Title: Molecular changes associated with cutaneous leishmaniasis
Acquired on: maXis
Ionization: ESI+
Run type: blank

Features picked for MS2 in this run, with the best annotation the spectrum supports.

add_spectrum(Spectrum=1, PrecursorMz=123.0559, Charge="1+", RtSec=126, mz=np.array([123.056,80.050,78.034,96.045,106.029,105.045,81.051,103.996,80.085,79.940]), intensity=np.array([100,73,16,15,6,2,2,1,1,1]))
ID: [M+H]+ of C6H6N2O: Nicotinamide, NC(=O)c1cccnc1. Likely class: Pyridines and derivatives.
Chance of each structure for C6H6N2O [M+H]+: Nicotinamide, NC(=O)c1cccnc1: 90%; other: 10%

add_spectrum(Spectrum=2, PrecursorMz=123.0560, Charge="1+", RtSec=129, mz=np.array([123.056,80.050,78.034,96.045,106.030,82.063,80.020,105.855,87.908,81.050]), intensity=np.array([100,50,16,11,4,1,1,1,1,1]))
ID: [M+H]+ of C6H6N2O: Nicotinamide, NC(=O)c1cccnc1. Likely class: Pyridines and derivatives.
Chance of each structure for C6H6N2O [M+H]+: Nicotinamide, NC(=O)c1cccnc1: 90%; other: 10%

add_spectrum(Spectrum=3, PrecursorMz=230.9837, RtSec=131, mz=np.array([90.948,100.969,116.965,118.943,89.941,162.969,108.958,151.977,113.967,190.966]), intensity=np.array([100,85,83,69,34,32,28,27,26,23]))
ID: Unknown.

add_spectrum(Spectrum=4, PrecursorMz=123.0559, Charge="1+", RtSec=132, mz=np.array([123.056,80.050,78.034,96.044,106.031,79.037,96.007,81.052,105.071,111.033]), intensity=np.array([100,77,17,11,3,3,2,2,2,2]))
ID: [M+H]+ of C6H6N2O: Nicotinamide, NC(=O)c1cccnc1. Likely class: Pyridines and derivatives.
Chance of each structure for C6H6N2O [M+H]+: Nicotinamide, NC(=O)c1cccnc1: 91%; other: 9%

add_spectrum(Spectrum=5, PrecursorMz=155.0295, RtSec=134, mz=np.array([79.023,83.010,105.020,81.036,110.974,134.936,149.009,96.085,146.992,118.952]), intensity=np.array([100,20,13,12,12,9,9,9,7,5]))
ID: Unassigned.

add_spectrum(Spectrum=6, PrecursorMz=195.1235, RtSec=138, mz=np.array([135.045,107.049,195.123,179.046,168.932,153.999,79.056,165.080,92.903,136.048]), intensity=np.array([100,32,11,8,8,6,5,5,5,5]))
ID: Unknown.

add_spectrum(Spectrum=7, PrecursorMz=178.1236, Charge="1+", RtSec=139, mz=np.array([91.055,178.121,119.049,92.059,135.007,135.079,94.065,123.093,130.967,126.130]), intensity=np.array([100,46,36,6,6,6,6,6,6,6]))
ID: Ion formula C11H16NO+; adduct and structure open.
Chance of each structure for C11H16NO [M]+: (2-formylphenyl)methyl-trimethylazanium, C[N+](C)(C)Cc1ccccc1C=O: 38%; (4-formylphenyl)methyl-trimethylazanium, C[N+](C)(C)Cc1ccc(C=O)cc1: 25%; trimethyl-(2-oxo-1-phenylethyl)azanium, C[N+](C)(C)C(C=O)c1ccccc1: 5%; trimethyl(phenacyl)azanium, C[N+](C)(C)CC(=O)c1ccccc1: 5%; other: 27%

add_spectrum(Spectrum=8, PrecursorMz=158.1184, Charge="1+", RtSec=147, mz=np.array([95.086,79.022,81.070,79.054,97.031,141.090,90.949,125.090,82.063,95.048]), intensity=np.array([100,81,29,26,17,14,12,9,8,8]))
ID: Ion formula C8H16NO2+; adduct and structure open.
